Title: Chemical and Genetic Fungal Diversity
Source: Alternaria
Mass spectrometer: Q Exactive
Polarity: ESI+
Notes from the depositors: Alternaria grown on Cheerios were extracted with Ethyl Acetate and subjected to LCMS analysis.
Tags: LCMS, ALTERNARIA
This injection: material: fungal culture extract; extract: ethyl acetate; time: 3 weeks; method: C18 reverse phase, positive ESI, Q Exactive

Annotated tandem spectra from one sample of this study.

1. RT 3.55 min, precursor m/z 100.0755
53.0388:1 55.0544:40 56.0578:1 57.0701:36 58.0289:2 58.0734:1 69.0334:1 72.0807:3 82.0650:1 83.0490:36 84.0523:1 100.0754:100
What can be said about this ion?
Composition C5H10NO+; not identified further. (p = 1.00).
Annotated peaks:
  55.0544 C4H7+ (loss of CH3NO)
  57.0701 C4H9+ (loss of HNCO)
  72.0807 C4H10N+ (loss of CO)
  83.0490 C5H7O+ (loss of NH3)
  100.0754 precursor

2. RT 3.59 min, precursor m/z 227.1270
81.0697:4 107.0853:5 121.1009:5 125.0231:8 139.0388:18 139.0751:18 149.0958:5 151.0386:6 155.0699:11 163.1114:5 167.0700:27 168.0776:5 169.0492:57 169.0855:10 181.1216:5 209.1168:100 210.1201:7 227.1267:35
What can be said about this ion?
C12H19O4+; most likely C12H18O4 as [M+H]+. No structure assigned. (p = 0.95).
Annotated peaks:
  81.0697 C6H9+
  107.0853 C8H11+
  121.1009 C9H13+
  125.0231 C6H5O3+
  139.0388 C7H7O3+ (loss of C5H12O)
  139.0751 C8H11O2+ (loss of C4H8O2)
  149.0958 C10H13O+ (loss of C2H6O3)
  155.0699 C8H11O3+ (loss of C4H8O)
  163.1114 C11H15O+ (loss of CH2O2 + H2O)
  167.0700 C9H11O3+ (loss of C3H8O)
  169.0492 C8H9O4+ (loss of C4H10)
  169.0855 C9H13O3+ (loss of C3H6O)
  181.1216 C11H17O2+ (loss of CH2O2)
  209.1168 C12H17O3+ (loss of H2O)
  227.1267 precursor
Structure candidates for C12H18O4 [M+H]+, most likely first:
  31% Scopupyrone, COc1cc(C(C)CC(C)O)oc(=O)c1C
  69% other

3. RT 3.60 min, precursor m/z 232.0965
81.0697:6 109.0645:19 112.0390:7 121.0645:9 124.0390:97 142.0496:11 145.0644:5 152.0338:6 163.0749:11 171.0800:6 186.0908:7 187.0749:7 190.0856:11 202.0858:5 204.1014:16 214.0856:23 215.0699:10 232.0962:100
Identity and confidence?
Composition C13H14NO3+; not identified further. (p = 0.99).
Annotated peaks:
  81.0697 C6H9+
  109.0645 C7H9O+
  112.0390 C5H6NO2+
  121.0645 C8H9O+
  124.0390 C6H6NO2+
  142.0496 C6H8NO3+ (loss of C7H6)
  145.0644 C10H9O+ (loss of C3H5NO2)
  152.0338 C7H6NO3+ (loss of C6H8)
  163.0749 C10H11O2+ (loss of C3H3NO)
  171.0800 C12H11O+ (loss of CH3NO2)
  186.0908 C12H12NO+ (loss of CH2O2)
  187.0749 C12H11O2+ (loss of CH3NO)
  190.0856 C11H12NO2+ (loss of C2H2O)
  202.0858 C12H12NO2+ (loss of CH2O)
  204.1014 C12H14NO2+ (loss of CO)
  214.0856 C13H12NO2+ (loss of H2O)
  215.0699 C13H11O3+ (loss of NH3)
  232.0962 precursor

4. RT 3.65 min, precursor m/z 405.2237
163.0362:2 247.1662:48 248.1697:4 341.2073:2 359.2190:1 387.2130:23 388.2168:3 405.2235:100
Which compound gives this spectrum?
C21H34NaO6+; most likely C21H34O6 as [M+Na]+. No structure assigned. (p = 0.93).
Annotated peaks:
  163.0362 C7H8NaO3+
  247.1662 C14H24NaO2+
  341.2073 C20H30NaO3+ (loss of CH2O2 + H2O)
  387.2130 C21H32NaO5+ (loss of H2O)
  405.2235 precursor

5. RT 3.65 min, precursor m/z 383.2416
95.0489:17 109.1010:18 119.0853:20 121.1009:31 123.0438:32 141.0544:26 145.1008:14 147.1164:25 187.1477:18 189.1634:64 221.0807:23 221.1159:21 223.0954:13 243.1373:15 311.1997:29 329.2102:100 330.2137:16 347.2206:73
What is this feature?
C21H35O6+; most likely C21H34O6 as [M+H]+. No structure assigned. (p = 0.99).
Annotated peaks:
  95.0489 C6H7O+
  109.1010 C8H13+
  119.0853 C9H11+
  121.1009 C9H13+
  123.0438 C7H7O2+
  141.0544 C7H9O3+
  145.1008 C11H13+
  147.1164 C11H15+
  187.1477 C14H19+
  189.1634 C14H21+
  221.1159 C13H17O3+
  223.0954 C12H15O4+
  311.1997 C21H27O2+ (loss of H8O4)
  329.2102 C21H29O3+ (loss of 3 H2O)
  347.2206 C21H31O4+ (loss of 2 H2O)

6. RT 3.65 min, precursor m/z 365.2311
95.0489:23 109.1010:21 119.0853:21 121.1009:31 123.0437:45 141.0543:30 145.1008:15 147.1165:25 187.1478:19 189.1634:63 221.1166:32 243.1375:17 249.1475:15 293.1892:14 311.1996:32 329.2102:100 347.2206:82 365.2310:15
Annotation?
Composition C21H33O5+; not identified further. (p = 1.00).
Annotated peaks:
  95.0489 C6H7O+
  109.1010 C8H13+
  119.0853 C9H11+
  121.1009 C9H13+
  123.0437 C7H7O2+
  141.0543 C7H9O3+
  145.1008 C11H13+
  147.1165 C11H15+
  187.1478 C14H19+
  189.1634 C14H21+
  221.1166 C13H17O3+
  249.1475 C15H21O3+
  293.1892 C21H25O+ (loss of H8O4)
  311.1996 C21H27O2+ (loss of 3 H2O)
  329.2102 C21H29O3+ (loss of 2 H2O)
  347.2206 C21H31O4+ (loss of H2O)
  365.2310 precursor

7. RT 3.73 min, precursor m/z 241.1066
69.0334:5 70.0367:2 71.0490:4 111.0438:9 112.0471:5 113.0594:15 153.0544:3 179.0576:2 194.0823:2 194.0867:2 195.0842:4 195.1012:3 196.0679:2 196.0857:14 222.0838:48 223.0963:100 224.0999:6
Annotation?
C12H17O5+; most likely C12H16O5 as [M+H]+. No structure assigned. (p = 0.96).
Annotated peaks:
  69.0334 C4H5O+
  71.0490 C4H7O+
  111.0438 C6H7O2+
  113.0594 C6H9O2+
  223.0963 C12H15O4+ (loss of H2O)

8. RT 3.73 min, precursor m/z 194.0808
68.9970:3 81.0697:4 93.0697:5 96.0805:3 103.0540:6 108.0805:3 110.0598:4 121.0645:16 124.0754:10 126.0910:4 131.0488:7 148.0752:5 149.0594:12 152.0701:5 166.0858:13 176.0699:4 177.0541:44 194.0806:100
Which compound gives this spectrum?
Composition C10H12NO3+; not identified further. (p = 0.99).
Annotated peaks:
  68.9970 C3HO2+
  81.0697 C6H9+
  93.0697 C7H9+
  96.0805 C6H10N+ (loss of C4H2O3)
  103.0540 C8H7+ (loss of C2H5NO3)
  108.0805 C7H10N+ (loss of C3H2O3)
  110.0598 C6H8NO+ (loss of C4H4O2)
  121.0645 C8H9O+ (loss of C2H3NO2)
  124.0754 C7H10NO+ (loss of C3H2O2)
  131.0488 C9H7O+ (loss of CH5NO2)
  148.0752 C9H10NO+ (loss of CH2O2)
  149.0594 C9H9O2+ (loss of CH3NO)
  152.0701 C8H10NO2+ (loss of C2H2O)
  166.0858 C9H12NO2+ (loss of CO)
  176.0699 C10H10NO2+ (loss of H2O)
  177.0541 C10H9O3+ (loss of NH3)
  194.0806 precursor

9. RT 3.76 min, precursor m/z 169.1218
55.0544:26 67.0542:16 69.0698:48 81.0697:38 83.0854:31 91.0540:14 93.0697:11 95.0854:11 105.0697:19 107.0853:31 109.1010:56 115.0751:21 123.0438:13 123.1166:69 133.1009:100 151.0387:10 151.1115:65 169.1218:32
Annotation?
Composition C10H17O2+; not identified further. Likely class: Lactones. (p = 1.00).
Annotated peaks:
  55.0544 C4H7+
  67.0542 C5H7+
  69.0698 C5H9+
  81.0697 C6H9+ (loss of C4H8O2)
  83.0854 C6H11+ (loss of C4H6O2)
  91.0540 C7H7+ (loss of C3H10O2)
  93.0697 C7H9+ (loss of C3H8O2)
  95.0854 C7H11+ (loss of C3H6O2)
  105.0697 C8H9+ (loss of C2H8O2)
  107.0853 C8H11+ (loss of C2H6O2)
  109.1010 C8H13+ (loss of C2H4O2)
  115.0751 C6H11O2+ (loss of C4H6)
  123.1166 C9H15+ (loss of CH2O2)
  133.1009 C10H13+ (loss of 2 H2O)
  151.1115 C10H15O+ (loss of H2O)
  169.1218 precursor

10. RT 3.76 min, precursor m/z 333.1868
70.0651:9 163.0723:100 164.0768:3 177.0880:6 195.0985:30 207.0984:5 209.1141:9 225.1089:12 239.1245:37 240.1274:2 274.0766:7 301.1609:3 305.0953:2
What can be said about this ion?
C12H25N6O5+; most likely C12H24N6O5 as [M+H]+. No structure assigned. (p = 0.95).
Annotated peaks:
  70.0651 C4H8N+
  163.0723 C6H7N6+
  177.0880 C7H9N6+
  239.1245 C9H15N6O2+ (loss of C3H10O3)
Structure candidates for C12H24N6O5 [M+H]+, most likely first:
  47% COCN(COC)c1nc(NCO)nc(N(COC)COC)n1
  30% COCNc1nc(N(CO)COC)nc(N(COC)COC)n1
  23% other

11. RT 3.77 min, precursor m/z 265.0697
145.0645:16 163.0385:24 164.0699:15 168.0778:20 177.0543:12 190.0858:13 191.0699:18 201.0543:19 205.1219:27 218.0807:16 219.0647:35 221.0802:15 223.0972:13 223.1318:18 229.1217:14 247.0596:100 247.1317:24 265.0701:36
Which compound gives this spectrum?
Composition C13H13O6+; not identified further. (p = 1.00).
Annotated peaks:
  145.0645 C10H9O+
  163.0385 C9H7O3+
  177.0543 C10H9O3+ (loss of C3H4O3)
  191.0699 C11H11O3+ (loss of C2H2O3)
  201.0543 C12H9O3+ (loss of CH2O2 + H2O)
  219.0647 C12H11O4+ (loss of CH2O2)
  221.0802 C12H13O4+ (loss of CO2)
  247.0596 C13H11O5+ (loss of H2O)
  265.0701 precursor

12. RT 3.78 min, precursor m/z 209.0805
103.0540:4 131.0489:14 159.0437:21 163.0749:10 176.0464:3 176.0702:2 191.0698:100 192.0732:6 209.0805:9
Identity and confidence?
C11H13O4+; most likely C11H12O4 as [M+H]+. No structure assigned. (p = 0.93).
Annotated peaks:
  103.0540 C8H7+
  131.0489 C9H7O+ (loss of C2H6O3)
  159.0437 C10H7O2+ (loss of CH6O2)
  163.0749 C10H11O2+ (loss of CH2O2)
  191.0698 C11H11O3+ (loss of H2O)
  209.0805 precursor

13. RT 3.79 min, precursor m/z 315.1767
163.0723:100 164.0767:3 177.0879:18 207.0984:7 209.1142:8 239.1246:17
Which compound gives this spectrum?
Composition C12H23N6O4+; not identified further. Another ion of the same compound would help confirm this. (p = 0.95).
Annotated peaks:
  163.0723 C6H7N6+
  209.1142 C8H13N6O+
  239.1246 C9H15N6O2+ (loss of C3H8O2)

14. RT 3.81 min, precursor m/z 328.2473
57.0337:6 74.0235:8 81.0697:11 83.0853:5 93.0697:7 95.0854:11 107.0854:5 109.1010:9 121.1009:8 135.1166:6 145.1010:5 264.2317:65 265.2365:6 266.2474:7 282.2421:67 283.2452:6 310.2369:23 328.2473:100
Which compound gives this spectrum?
Composition C18H34NO4+; not identified further. (p = 1.00).
Annotated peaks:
  57.0337 C3H5O+
  74.0235 C2H4NO2+
  81.0697 C6H9+
  83.0853 C6H11+
  93.0697 C7H9+
  95.0854 C7H11+
  107.0854 C8H11+
  109.1010 C8H13+
  121.1009 C9H13+
  135.1166 C10H15+
  145.1010 C11H13+
  264.2317 C17H30NO+ (loss of CH2O2 + H2O)
  266.2474 C17H32NO+ (loss of CH2O3)
  282.2421 C17H32NO2+ (loss of CH2O2)
  310.2369 C18H32NO3+ (loss of H2O)
  328.2473 precursor
Structure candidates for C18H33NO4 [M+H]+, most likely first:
  14% NC(CCCCCCC=CCCCCCCCC(=O)O)C(=O)O (in silico)
  86% other

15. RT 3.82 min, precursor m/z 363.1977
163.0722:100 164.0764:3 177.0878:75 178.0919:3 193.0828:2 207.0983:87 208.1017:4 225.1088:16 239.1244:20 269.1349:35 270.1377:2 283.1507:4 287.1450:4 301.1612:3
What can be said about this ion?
C13H27N6O6+; most likely C13H26N6O6 as [M+H]+. No structure assigned. Likely class: Organonitrogen compounds. (p = 0.94).
Annotated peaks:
  163.0722 C6H7N6+
  177.0878 C7H9N6+
  269.1349 C10H17N6O3+ (loss of C3H10O3)
  283.1507 C11H19N6O3+ (loss of C2H8O3)
Structure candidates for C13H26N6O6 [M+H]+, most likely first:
  46% COCN(CO)c1nc(N(CO)COC)nc(N(COC)COC)n1
  23% COCN(COC)c1nc(N(CO)CO)nc(N(COC)COC)n1
  31% other

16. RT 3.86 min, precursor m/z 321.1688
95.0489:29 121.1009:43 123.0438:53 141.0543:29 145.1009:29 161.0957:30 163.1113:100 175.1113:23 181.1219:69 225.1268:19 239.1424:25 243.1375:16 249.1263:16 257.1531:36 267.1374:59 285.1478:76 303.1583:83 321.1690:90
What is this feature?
C18H25O5+; most likely C18H24O5 as [M+H]+. No structure assigned. (p = 0.96).
Annotated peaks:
  95.0489 C6H7O+
  121.1009 C9H13+
  123.0438 C7H7O2+
  141.0543 C7H9O3+
  145.1009 C11H13+
  161.0957 C11H13O+
  163.1113 C11H15O+
  175.1113 C12H15O+
  181.1219 C11H17O2+
  225.1268 C16H17O+ (loss of C2H8O4)
  239.1424 C17H19O+ (loss of CH6O4)
  243.1375 C16H19O2+ (loss of C2H6O3)
  249.1263 C18H17O+ (loss of H8O4)
  257.1531 C17H21O2+ (loss of CH2O2 + H2O)
  267.1374 C18H19O2+ (loss of 3 H2O)
  285.1478 C18H21O3+ (loss of 2 H2O)
  303.1583 C18H23O4+ (loss of H2O)
  321.1690 precursor
Structure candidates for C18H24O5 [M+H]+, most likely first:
  4% CC12CCC3C(CCC4(O)C(O)C(=O)C=CC34O)C1CCC2=O
  3% Tricycloalternarene L, CC(CCC(=O)O)C1=CCC2(C)OC3=C(CC12)C(=O)CCC3O
  3% Tricycloalternarene a, CC(CCC(=O)O)C1=CCC2(C)OC3=C(CC12)C(=O)C(O)CC3
  90% other

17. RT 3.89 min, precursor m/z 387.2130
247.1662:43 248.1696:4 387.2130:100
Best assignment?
C21H32NaO5+; most likely C21H32O5 as [M+Na]+. No structure assigned. (p = 0.98).
Annotated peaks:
  247.1662 C14H24NaO2+
  387.2130 precursor
Structure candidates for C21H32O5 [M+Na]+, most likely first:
  22% Talarolutin B, CC1CC(=O)C2=C(O1)OC1(C)CCC3C(C)(C)C(O)CC(O)C3(C)C1C2
  11% Tricycloalternarene 6a, CC(CCC(O)C(C)(C)O)C1=CCC2(C)OC3=C(CC12)C(=O)CCC3O
  11% Tricycloalternarene E, CC(CO)CCCC(C)C1=CCC2(C)OC3=C(CC12O)C(=O)C(O)CC3
  8% Tricycloalternarene 6b, CC(CCC(O)C(C)(C)O)C1=CCC2(C)OC3=C(CC12)C(=O)C(O)CC3
  48% other

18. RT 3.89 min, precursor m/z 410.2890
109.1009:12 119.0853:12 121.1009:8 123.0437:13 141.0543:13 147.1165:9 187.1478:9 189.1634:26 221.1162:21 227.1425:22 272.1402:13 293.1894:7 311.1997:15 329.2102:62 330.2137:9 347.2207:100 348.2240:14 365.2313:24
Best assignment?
C23H40NO5+; most likely C23H36O5 as [M+NH4]+. No structure assigned. Likely class: Prenol lipids. (p = 0.95).
Annotated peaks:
  109.1009 C8H13+
  119.0853 C9H11+
  121.1009 C9H13+
  123.0437 C7H7O2+
  141.0543 C7H9O3+
  147.1165 C11H15+
  187.1478 C14H19+
  189.1634 C14H21+
  221.1162 C13H17O3+
  293.1894 C21H25O+
  311.1997 C21H27O2+ (loss of C2H13NO3)
  329.2102 C21H29O3+ (loss of C2H11NO2)
  347.2207 C21H31O4+ (loss of C2H9NO)
  365.2313 C21H33O5+ (loss of C2H7N)

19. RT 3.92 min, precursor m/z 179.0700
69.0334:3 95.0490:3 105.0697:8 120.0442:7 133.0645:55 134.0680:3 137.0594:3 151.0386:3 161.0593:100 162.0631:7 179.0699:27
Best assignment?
Composition C10H11O3+; not identified further. Likely class: Cinnamic acids and derivatives. (p = 1.00).
Annotated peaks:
  105.0697 C8H9+ (loss of C2H2O3)
  133.0645 C9H9O+ (loss of CH2O2)
  161.0593 C10H9O2+ (loss of H2O)
  179.0699 precursor

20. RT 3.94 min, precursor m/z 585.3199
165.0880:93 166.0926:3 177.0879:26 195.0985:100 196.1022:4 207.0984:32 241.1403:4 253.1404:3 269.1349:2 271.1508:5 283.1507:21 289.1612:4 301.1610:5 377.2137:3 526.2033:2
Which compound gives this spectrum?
No confident match or formula.

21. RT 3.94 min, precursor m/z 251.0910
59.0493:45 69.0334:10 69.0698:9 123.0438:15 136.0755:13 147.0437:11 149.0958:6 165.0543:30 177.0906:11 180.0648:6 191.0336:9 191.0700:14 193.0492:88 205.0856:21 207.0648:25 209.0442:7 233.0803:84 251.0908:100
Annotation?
Composition C13H15O5+; not identified further. (p = 1.00).
Annotated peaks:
  59.0493 C3H7O+
  69.0334 C4H5O+
  69.0698 C5H9+
  123.0438 C7H7O2+
  147.0437 C9H7O2+
  149.0958 C10H13O+
  165.0543 C9H9O3+ (loss of C4H6O2)
  177.0906 C11H13O2+ (loss of C2H2O3)
  191.0336 C10H7O4+ (loss of C3H8O)
  191.0700 C11H11O3+ (loss of C2H4O2)
  193.0492 C10H9O4+ (loss of C3H6O)
  205.0856 C12H13O3+ (loss of CH2O2)
  207.0648 C11H11O4+ (loss of C2H4O)
  209.0442 C10H9O5+ (loss of C3H6)
  233.0803 C13H13O4+ (loss of H2O)
  251.0908 precursor

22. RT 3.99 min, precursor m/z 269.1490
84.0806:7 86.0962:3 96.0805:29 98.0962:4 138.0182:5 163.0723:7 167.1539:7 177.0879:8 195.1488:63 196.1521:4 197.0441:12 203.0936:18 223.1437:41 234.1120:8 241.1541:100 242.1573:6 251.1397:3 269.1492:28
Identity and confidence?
C13H21N2O4+; most likely C13H20N2O4 as [M+H]+. No structure assigned. (p = 0.95).
Annotated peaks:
  84.0806 C5H10N+
  96.0805 C6H10N+
  98.0962 C6H12N+
  138.0182 C6H4NO3+
  167.1539 C10H19N2+
  195.1488 C11H19N2O+ (loss of C2H2O3)
  203.0936 C12H13NO2+•
  223.1437 C12H19N2O2+ (loss of CH2O2)
  234.1120 C13H16NO3+ (loss of H2O + NH3)
  241.1541 C12H21N2O3+ (loss of CO)
  269.1492 precursor
Structure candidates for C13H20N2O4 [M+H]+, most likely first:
  25% Gramipiperazine B, CCC(C)C1NC(=O)C2CCCC(C(=O)O)N2C1=O
  3% CC(C)CC1NC(=O)C2CCCC(C(=O)O)N2C1=O (in silico)
  72% other

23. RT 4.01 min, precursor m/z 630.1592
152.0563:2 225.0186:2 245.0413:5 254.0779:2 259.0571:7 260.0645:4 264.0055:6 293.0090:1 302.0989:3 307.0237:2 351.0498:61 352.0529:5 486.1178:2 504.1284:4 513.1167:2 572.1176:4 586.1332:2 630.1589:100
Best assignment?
Not annotated.

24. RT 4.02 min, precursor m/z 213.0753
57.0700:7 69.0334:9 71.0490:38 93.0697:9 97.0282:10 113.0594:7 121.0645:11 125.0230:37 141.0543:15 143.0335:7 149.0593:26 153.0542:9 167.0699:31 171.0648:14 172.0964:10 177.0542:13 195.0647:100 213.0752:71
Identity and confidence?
Composition C10H13O5+; not identified further. (p = 1.00).
Annotated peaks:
  57.0700 C4H9+
  69.0334 C4H5O+
  71.0490 C4H7O+
  93.0697 C7H9+
  97.0282 C5H5O2+
  113.0594 C6H9O2+
  121.0645 C8H9O+ (loss of C2H4O4)
  125.0230 C6H5O3+ (loss of C4H8O2)
  141.0543 C7H9O3+ (loss of C3H4O2)
  143.0335 C6H7O4+ (loss of C4H6O)
  149.0593 C9H9O2+ (loss of CH2O2 + H2O)
  153.0542 C8H9O3+ (loss of C2H4O2)
  167.0699 C9H11O3+ (loss of CH2O2)
  171.0648 C8H11O4+ (loss of C2H2O)
  177.0542 C10H9O3+ (loss of 2 H2O)
  195.0647 C10H11O4+ (loss of H2O)
  213.0752 precursor

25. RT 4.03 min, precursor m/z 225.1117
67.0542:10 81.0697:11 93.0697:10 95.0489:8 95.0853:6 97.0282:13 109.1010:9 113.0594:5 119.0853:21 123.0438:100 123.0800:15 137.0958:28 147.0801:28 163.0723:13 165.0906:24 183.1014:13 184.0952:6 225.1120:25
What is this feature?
C12H17O4+; most likely C12H16O4 as [M+H]+. No structure assigned. (p = 0.96).
Annotated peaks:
  67.0542 C5H7+
  81.0697 C6H9+
  93.0697 C7H9+
  95.0489 C6H7O+
  95.0853 C7H11+
  97.0282 C5H5O2+
  109.1010 C8H13+
  113.0594 C6H9O2+
  119.0853 C9H11+
  123.0438 C7H7O2+
  123.0800 C8H11O+
  137.0958 C9H13O+ (loss of C3H4O3)
  147.0801 C10H11O+ (loss of C2H6O3)
  165.0906 C10H13O2+ (loss of C2H4O2)
  183.1014 C10H15O3+ (loss of C2H2O)
  225.1120 precursor

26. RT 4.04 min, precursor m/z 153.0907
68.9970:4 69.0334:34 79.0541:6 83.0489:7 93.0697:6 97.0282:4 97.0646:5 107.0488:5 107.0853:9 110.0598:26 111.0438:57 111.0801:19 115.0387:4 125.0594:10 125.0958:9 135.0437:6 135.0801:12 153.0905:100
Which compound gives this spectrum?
Composition C9H13O2+; not identified further. May be an in-source fragment. (p = 1.00).
Annotated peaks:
  68.9970 C3HO2+ (loss of C6H12)
  69.0334 C4H5O+ (loss of C5H8O)
  79.0541 C6H7+ (loss of C3H6O2)
  83.0489 C5H7O+ (loss of C4H6O)
  93.0697 C7H9+ (loss of C2H4O2)
  97.0282 C5H5O2+ (loss of C4H8)
  97.0646 C6H9O+ (loss of C3H4O)
  107.0488 C7H7O+ (loss of C2H6O)
  107.0853 C8H11+ (loss of CH2O2)
  111.0438 C6H7O2+ (loss of C3H6)
  111.0801 C7H11O+ (loss of C2H2O)
  125.0594 C7H9O2+ (loss of C2H4)
  125.0958 C8H13O+ (loss of CO)
  135.0801 C9H11O+ (loss of H2O)
  153.0905 precursor

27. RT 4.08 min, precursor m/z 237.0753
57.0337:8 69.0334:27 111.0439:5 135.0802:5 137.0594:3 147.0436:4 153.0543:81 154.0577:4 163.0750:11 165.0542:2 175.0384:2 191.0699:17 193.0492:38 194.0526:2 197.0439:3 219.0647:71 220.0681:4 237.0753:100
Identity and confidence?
Composition C12H13O5+; not identified further. (p = 1.00).
Annotated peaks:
  57.0337 C3H5O+
  69.0334 C4H5O+
  111.0439 C6H7O2+
  135.0802 C9H11O+
  147.0436 C9H7O2+ (loss of C3H6O3)
  153.0543 C8H9O3+ (loss of C4H4O2)
  163.0750 C10H11O2+ (loss of C2H2O3)
  191.0699 C11H11O3+ (loss of CH2O2)
  193.0492 C10H9O4+ (loss of C2H4O)
  219.0647 C12H11O4+ (loss of H2O)
  237.0753 precursor

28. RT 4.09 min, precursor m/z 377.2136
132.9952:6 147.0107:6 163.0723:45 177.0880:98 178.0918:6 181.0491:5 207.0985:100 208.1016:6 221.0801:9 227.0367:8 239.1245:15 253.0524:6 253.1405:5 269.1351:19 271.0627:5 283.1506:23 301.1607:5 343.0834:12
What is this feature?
C14H28N6O6, [M+H]+: COCN(CO)c1nc(N(COC)COC)nc(N(COC)COC)n1 or an isomer (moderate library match).
Annotated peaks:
  163.0723 C6H7N6+
  177.0880 C7H9N6+
  207.0985 C8H11N6O+
  283.1506 C11H19N6O3+ (loss of C3H10O3)
  301.1607 C11H21N6O4+ (loss of C3H8O2)

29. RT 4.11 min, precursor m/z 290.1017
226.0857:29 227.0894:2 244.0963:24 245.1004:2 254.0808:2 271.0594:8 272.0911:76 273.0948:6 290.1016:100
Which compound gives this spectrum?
Composition C15H16NO5+; not identified further. (p = 1.00).
Annotated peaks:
  226.0857 C14H12NO2+ (loss of CH2O2 + H2O)
  244.0963 C14H14NO3+ (loss of CH2O2)
  272.0911 C15H14NO4+ (loss of H2O)
  290.1016 precursor
